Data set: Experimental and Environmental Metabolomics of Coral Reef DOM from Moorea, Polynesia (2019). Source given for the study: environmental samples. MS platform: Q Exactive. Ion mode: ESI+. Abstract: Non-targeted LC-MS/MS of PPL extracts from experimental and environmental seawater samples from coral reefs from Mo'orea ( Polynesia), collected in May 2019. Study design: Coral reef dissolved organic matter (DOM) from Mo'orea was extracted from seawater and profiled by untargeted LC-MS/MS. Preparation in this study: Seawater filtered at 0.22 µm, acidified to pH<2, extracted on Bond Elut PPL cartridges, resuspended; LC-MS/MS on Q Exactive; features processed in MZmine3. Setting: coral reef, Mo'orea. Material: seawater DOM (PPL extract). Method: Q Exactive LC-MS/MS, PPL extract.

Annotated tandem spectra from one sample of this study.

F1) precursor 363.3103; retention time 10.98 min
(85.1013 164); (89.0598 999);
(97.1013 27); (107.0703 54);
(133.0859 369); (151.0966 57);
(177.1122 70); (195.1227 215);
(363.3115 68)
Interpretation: Assigned ions: 195.1227 C8H19O5+, 151.0966 C6H15O4+, 107.0703 C4H11O3+, 85.1013 C6H13+. Ion formula C20H43O5+; adduct and structure open. Class: Organooxygen compounds. Estimated probability 1.00.

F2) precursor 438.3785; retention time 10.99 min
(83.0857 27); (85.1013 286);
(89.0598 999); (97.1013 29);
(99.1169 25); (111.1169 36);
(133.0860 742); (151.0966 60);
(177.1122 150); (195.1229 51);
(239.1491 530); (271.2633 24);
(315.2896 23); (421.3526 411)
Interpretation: Peaks explained: 421.3526 C23H49O6+, 239.1491 C10H23O6+, 195.1229 C8H19O5+, 151.0966 C6H15O4+, 85.1013 C6H13+. Likely formula C23H48O6 ([M+NH4]+, ion C23H52NO6+). Estimated probability 0.99.
Possible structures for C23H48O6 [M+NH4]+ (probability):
- 2-[2-[2-[2-(2-tridecoxyethoxy)ethoxy]ethoxy]ethoxy]ethanol, CCCCCCCCCCCCCOCCOCCOCCOCCOCCO (30%)
- other (70%)

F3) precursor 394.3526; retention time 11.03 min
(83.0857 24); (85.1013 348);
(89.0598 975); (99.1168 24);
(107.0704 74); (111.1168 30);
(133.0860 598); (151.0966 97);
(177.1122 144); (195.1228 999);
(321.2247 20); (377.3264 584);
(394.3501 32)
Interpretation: Assigned ions: 377.3264 C21H45O5+, 195.1228 C8H19O5+, 85.1013 C6H13+. Likely formula C21H44O5 ([M+NH4]+, ion C21H48NO5+). Class: Organooxygen compounds. Estimated probability 0.95.
Possible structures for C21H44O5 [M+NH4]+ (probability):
- 2-[2-[2-(2-tridecoxyethoxy)ethoxy]ethoxy]ethanol, CCCCCCCCCCCCCOCCOCCOCCOCCO (13%)
- 2-[2-[2-(2-tridecan-7-yloxyethoxy)ethoxy]ethoxy]ethanol, CCCCCCC(CCCCCC)OCCOCCOCCOCCO (6%)
- CCCCCCCCCCCC(C)OCCOCCOCCOCCO (in silico) (4%)
- other (77%)

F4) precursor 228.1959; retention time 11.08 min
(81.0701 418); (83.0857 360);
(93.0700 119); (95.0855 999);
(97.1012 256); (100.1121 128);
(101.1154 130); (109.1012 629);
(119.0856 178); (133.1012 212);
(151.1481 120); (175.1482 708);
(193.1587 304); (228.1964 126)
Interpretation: Main product ions: 175.1482 C13H19+, 95.0855 C7H11+. Ion formula C13H26NO2+; adduct and structure open. Estimated probability 1.00.

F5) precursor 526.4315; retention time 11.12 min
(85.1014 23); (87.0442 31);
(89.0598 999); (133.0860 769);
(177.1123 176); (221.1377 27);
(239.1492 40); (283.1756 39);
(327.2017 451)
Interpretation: Fragments: 327.2017 C14H31O8+, 239.1492 C10H23O6+. Likely formula C27H56O8 ([M+NH4]+, ion C27H60NO8+). Estimated probability 0.99.
Possible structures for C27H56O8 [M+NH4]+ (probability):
- CCCCCCCCCCCCCOCCOCCOCCOCCOCCOCCOCCO (19%)
- CCCCCCCCCCCC(C)OCCOCCOCCOCCOCCOCCOCCO (in silico) (10%)
- other (71%)

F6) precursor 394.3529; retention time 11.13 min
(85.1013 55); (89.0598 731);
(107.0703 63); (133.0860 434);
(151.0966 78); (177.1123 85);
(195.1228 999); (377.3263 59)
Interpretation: Fragment formulas: 195.1228 C8H19O5+, 151.0966 C6H15O4+. Likely formula C21H44O5 ([M+NH4]+, ion C21H48NO5+). Estimated probability 0.98.
Possible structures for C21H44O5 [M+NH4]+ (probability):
- 2-[2-[2-(2-tridecoxyethoxy)ethoxy]ethoxy]ethanol, CCCCCCCCCCCCCOCCOCCOCCOCCO (13%)
- 2-[2-[2-(2-tridecan-7-yloxyethoxy)ethoxy]ethoxy]ethanol, CCCCCCC(CCCCCC)OCCOCCOCCOCCO (6%)
- CCCCCCCCCCCC(C)OCCOCCOCCOCCO (in silico) (4%)
- other (77%)

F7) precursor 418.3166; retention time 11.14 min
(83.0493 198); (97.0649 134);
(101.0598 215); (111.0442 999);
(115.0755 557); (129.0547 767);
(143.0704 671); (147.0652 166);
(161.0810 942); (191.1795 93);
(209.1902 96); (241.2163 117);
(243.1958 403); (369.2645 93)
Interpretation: Peaks explained: 161.0810 C7H13O4+, 143.0704 C7H11O3+, 129.0547 C6H9O3+, 111.0442 C6H7O2+. Likely formula C22H40O6 ([M+NH4]+, ion C22H44NO6+). Estimated probability 0.99.

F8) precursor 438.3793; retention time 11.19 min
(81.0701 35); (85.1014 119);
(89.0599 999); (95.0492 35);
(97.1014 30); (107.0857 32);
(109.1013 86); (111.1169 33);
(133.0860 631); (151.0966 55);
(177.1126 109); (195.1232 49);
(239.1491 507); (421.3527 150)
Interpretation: Assigned ions: 421.3527 C23H49O6+, 239.1491 C10H23O6+, 109.1013 C8H13+, 85.1014 C6H13+. Likely formula C23H48O6 ([M+NH4]+, ion C23H52NO6+). Estimated probability 0.96.
Possible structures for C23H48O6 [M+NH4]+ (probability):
- 2-[2-[2-[2-(2-tridecoxyethoxy)ethoxy]ethoxy]ethoxy]ethanol, CCCCCCCCCCCCCOCCOCCOCCOCCOCCO (30%)
- other (70%)

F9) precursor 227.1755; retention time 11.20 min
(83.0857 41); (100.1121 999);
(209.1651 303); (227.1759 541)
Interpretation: Fragments: 209.1651 C12H21N2O+, 100.1121 C6H14N+. Ion formula C12H23N2O2+; adduct and structure open. Estimated probability 1.00.

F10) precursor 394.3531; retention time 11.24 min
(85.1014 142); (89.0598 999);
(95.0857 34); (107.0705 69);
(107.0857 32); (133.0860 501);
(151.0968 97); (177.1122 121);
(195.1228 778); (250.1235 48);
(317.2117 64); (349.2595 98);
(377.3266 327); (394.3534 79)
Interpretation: Fragment formulas: 377.3266 C21H45O5+, 195.1228 C8H19O5+. Likely formula C21H44O5 ([M+NH4]+, ion C21H48NO5+). Estimated probability 0.93.
Possible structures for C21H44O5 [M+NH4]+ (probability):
- 2-[2-[2-(2-tridecoxyethoxy)ethoxy]ethoxy]ethanol, CCCCCCCCCCCCCOCCOCCOCCOCCO (13%)
- 2-[2-[2-(2-tridecan-7-yloxyethoxy)ethoxy]ethoxy]ethanol, CCCCCCC(CCCCCC)OCCOCCOCCOCCO (6%)
- CCCCCCCCCCCC(C)OCCOCCOCCOCCO (in silico) (4%)
- other (77%)

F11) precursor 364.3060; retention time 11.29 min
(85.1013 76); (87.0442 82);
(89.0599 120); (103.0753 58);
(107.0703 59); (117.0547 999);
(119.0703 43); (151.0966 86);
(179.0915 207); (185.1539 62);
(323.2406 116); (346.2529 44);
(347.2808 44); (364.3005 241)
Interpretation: Peaks explained: 179.0915 C7H15O5+, 117.0547 C5H9O3+. Ion formula probably C19H42NO5+. Estimated probability 0.72.
Possible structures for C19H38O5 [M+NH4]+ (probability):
- methyl 2-[2-(2-dodecoxyethoxy)ethoxy]acetate, CCCCCCCCCCCCOCCOCCOCC(=O)OC (37%)
- other (63%)

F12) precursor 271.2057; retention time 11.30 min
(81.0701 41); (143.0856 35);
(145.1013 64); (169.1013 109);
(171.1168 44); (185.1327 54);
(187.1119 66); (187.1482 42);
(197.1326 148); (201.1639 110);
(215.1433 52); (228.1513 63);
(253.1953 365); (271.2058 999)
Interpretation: Peaks explained: 253.1953 C19H25+, 197.1326 C15H17+. Ion formula C19H27O+; adduct and structure open. Estimated probability 1.00.

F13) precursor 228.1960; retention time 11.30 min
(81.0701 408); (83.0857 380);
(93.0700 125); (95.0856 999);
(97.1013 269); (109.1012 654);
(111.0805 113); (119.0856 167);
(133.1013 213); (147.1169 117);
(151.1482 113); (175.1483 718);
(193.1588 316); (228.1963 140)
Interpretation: Assigned ions: 193.1588 C13H21O+, 175.1483 C13H19+, 109.1012 C8H13+, 95.0856 C7H11+, 83.0857 C6H11+, 81.0701 C6H9+. Ion formula C13H26NO2+; adduct and structure open. Class: Fatty Acyls. Estimated probability 1.00.

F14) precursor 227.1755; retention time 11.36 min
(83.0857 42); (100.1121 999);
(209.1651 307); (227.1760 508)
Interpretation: Main product ions: 209.1651 C12H21N2O+, 100.1121 C6H14N+, 83.0857 C6H11+. Ion formula C12H23N2O2+; adduct and structure open. Estimated probability 1.00.

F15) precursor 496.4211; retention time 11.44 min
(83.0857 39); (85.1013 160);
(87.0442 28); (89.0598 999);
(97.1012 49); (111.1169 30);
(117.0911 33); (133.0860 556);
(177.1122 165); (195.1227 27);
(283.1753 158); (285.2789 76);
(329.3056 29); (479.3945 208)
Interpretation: Fragment formulas: 479.3945 C26H55O7+, 283.1753 C12H27O7+, 85.1013 C6H13+. Likely formula C26H54O7 ([M+NH4]+, ion C26H58NO7+). Estimated probability 1.00.
Possible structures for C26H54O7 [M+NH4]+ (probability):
- 3,6,9,12,15,18-Hexaoxadotriacontan-1-ol, CCCCCCCCCCCCCCOCCOCCOCCOCCOCCOCCO (57%)
- other (43%)

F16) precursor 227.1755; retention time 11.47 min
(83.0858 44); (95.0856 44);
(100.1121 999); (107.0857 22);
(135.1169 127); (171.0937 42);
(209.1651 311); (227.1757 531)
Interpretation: Fragment formulas: 209.1651 C12H21N2O+, 135.1169 C10H15+, 100.1121 C6H14N+. Ion formula C12H23N2O2+; adduct and structure open. Estimated probability 1.00.

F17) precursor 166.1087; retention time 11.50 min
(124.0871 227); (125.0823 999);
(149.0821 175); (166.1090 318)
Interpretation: Fragments: 149.0821 C7H9N4+, 125.0823 C5H9N4+, 124.0871 C6H10N3+. Ion formula C7H12N5+; adduct and structure open. Estimated probability 1.00.

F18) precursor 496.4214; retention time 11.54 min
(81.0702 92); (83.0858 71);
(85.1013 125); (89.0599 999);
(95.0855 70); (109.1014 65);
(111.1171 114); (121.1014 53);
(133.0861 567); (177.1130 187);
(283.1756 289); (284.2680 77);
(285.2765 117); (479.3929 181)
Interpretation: Likely formula C26H54O7 ([M+NH4]+, ion C26H58NO7+). Class: Organooxygen compounds. Estimated probability 0.95.
Possible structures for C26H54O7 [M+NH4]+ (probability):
- 3,6,9,12,15,18-Hexaoxadotriacontan-1-ol, CCCCCCCCCCCCCCOCCOCCOCCOCCOCCOCCO (54%)
- other (46%)

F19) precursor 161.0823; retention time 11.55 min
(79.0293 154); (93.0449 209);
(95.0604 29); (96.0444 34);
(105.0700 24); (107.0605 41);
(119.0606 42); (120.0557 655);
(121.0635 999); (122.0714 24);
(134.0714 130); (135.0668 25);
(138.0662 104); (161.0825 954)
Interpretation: Fragment formulas: 120.0557 C6H6N3+, 93.0449 C5H5N2+. Ion formula C8H9N4+; adduct and structure open. Estimated probability 1.00.

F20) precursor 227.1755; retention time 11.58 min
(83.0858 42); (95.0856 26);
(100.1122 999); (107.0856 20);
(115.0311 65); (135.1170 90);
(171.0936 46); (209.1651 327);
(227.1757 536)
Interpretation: Main product ions: 209.1651 C12H21N2O+, 135.1170 C10H15+, 100.1122 C6H14N+, 83.0858 C6H11+. Ion formula C12H23N2O2+; adduct and structure open. Estimated probability 1.00.
